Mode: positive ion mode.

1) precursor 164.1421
80.980 / 2%
88.086 / 3%
103.058 / 3%
106.059 / 2%
107.084 / 3% C8H11+ (loss of C3H7N)
117.071 / 1%
119.065 / 3%
120.966 / 4%
121.092 / 3%
121.111 / 3%
122.103 / 3%
134.095 / 24% C9H12N+ (loss of C2H6)
135.104 / 72%
136.109 / 10%
146.094 / 4%
148.113 / 10% C10H14N+ (loss of CH4)
149.119 / 21%
150.126 / 3% C10H16N+ (loss of CH2)
160.111 / 4%
162.109 / 5%
162.128 / 3%
164.144 / 100% precursor
Interpretation: Likely formula C11H17N ([M+H]+, ion C11H18N+). Class: Pyridines and derivatives. Estimated probability 0.97. RT = 824 s

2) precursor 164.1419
93.071 / 5% C7H9+ (loss of C4H9N)
107.072 / 5%
118.066 / 6%
120.076 / 6%
121.084 / 4%
131.060 / 5%
132.083 / 4%
133.077 / 6%
134.097 / 28% C9H12N+ (loss of C2H6)
135.105 / 48%
136.107 / 6%
146.098 / 5%
148.089 / 3%
148.113 / 11% C10H14N+ (loss of CH4)
149.120 / 6%
162.109 / 5%
164.143 / 100% precursor
Interpretation: Likely formula C11H17N ([M+H]+, ion C11H18N+). Class: Pyridines and derivatives. Estimated probability 0.96. RT = 761 s

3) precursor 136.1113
94.064 / 7% C6H8N+ (loss of C3H6)
96.937 / 6%
106.064 / 16% C7H8N+ (loss of C2H6)
120.081 / 12% C8H10N+ (loss of CH4)
121.088 / 94%
122.089 / 7%
134.095 / 16%
136.111 / 100% precursor
Interpretation: Ion formula C9H14N+; adduct and structure open. Estimated probability 0.92. RT = 699 s

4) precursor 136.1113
91.054 / 2%
92.048 / 1%
103.049 / 2%
104.052 / 1%
105.057 / 1%
105.955 / 1%
106.065 / 5% C7H8N+ (loss of C2H6)
107.077 / 1%
108.080 / 1%
115.051 / 1%
118.064 / 2%
119.075 / 2%
120.082 / 10% C8H10N+ (loss of CH4)
121.089 / 63%
121.128 / 1%
122.093 / 7%
124.079 / 2%
132.083 / 1%
133.093 / 1%
134.097 / 11%
134.119 / 1%
136.113 / 100% precursor
Interpretation: Ion formula C9H14N+; adduct and structure open. Class: Pyridines and derivatives. Estimated probability 1.00. RT = 861 s

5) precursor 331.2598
91.050 / 15% C2H7N2O2+
115.054 / 10% C9H7+
117.069 / 9% C9H9+
119.085 / 9% C9H11+
135.117 / 13% C10H15+
136.125 / 8%
145.108 / 8%
149.131 / 9% C11H17+
156.087 / 8%
159.117 / 14% C12H15+
161.136 / 15%
175.145 / 15% C8H19N2O2+
181.119 / 8% C6H17N2O4+
189.164 / 11% C14H21+
203.181 / 8% C15H23+
207.134 / 17% C8H19N2O4+
209.148 / 13% C8H21N2O4+
221.151 / 13%
237.186 / 8% C15H25O2+ (loss of C2H10N2O2)
261.185 / 13%
313.247 / 25% C17H33N2O3+ (loss of H2O)
331.262 / 100% precursor
Interpretation: Formula only (level 4): C17H34N2O4, [M+H]+. RT = 719 s

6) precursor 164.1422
92.050 / 2%
95.076 / 2%
107.072 / 2%
119.071 / 2%
119.835 / 2%
120.081 / 8% C8H10N+ (loss of C3H8)
122.096 / 2%
133.090 / 2%
134.097 / 29% C9H12N+ (loss of C2H6)
134.832 / 2%
135.105 / 82%
136.109 / 8%
137.058 / 2%
146.096 / 4%
147.099 / 3%
148.112 / 6% C10H14N+ (loss of CH4)
149.119 / 13%
150.120 / 4%
158.842 / 2%
162.114 / 2%
162.131 / 2%
164.144 / 100% precursor
Interpretation: Likely formula C11H17N ([M+H]+, ion C11H18N+). Class: Pyridines and derivatives. Estimated probability 0.98. RT = 858 s

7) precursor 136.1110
91.052 / 9% C7H7+ (loss of C2H7N)
120.078 / 16%
121.089 / 65%
122.092 / 12%
127.076 / 6%
134.095 / 11%
136.112 / 100% precursor
Interpretation: Ion formula C9H14N+; adduct and structure open. Estimated probability 0.92. RT = 669 s

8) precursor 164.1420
93.075 / 3%
106.066 / 2% C7H8N+ (loss of C4H10)
117.960 / 3%
120.080 / 7% C8H10N+ (loss of C3H8)
122.103 / 3%
131.062 / 3%
132.076 / 3%
133.087 / 3%
134.097 / 33% C9H12N+ (loss of C2H6)
135.020 / 3%
135.104 / 46%
136.106 / 7%
147.089 / 4%
147.107 / 3%
148.112 / 11% C10H14N+ (loss of CH4)
149.086 / 3%
149.119 / 21%
150.122 / 3%
151.010 / 2%
162.107 / 4%
162.127 / 3%
164.143 / 100% precursor
Interpretation: Likely formula C11H17N ([M+H]+, ion C11H18N+). Estimated probability 0.95. RT = 795 s

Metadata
Organism: Streptococcus oralis
Acquired on: maXis
Run details: material: biofilm extract
Study: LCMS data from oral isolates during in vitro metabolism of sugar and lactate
